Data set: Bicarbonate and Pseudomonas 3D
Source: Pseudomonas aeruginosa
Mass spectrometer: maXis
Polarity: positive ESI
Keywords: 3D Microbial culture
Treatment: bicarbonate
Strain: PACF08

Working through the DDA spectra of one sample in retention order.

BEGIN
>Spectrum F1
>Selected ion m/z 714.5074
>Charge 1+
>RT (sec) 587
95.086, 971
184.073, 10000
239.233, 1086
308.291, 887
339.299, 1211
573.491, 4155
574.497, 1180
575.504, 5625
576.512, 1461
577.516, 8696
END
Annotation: The ion is C39H73NO8P+. Class: Glycerophospholipids. Estimated probability 0.96.
Peaks:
  577.516 C37H69O4+
  575.504 C37H67O4+
  184.073 C5H15NO4P+
  95.086 C7H11+

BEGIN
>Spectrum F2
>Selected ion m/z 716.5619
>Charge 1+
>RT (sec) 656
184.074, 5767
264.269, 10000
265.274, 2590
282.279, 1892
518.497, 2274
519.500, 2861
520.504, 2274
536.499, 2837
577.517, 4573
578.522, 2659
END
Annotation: Level 3: PC O-32:2 | C40H78NO7P | [M+H]+. Sum composition; the individual chains are not resolved.
Peaks:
  578.522 C33H73NO4P+
  577.517 C37H69O4+
  520.504 C34H66NO2+
  282.279 C18H36NO+
  264.269 C18H34N+

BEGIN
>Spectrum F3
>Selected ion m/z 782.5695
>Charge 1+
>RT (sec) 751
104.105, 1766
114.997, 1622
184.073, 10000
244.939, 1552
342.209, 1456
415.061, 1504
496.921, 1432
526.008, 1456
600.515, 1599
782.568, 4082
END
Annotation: The ion is C42H82NNaO8P+. Class: Glycerophospholipids. Another ion of the same compound would help confirm this. Estimated probability 0.94.

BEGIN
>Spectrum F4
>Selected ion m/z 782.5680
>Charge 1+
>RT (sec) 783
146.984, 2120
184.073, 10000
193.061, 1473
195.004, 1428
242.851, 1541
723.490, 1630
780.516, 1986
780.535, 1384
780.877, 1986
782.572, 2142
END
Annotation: The ion is C42H82NNaO8P+. Class: Glycerophospholipids. Another ion of the same compound would help confirm this. Estimated probability 0.97.
Peaks:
  782.572 precursor
  723.490 C39H73NaO8P+ loss of C3H9N
  146.984 C4H4O4P+
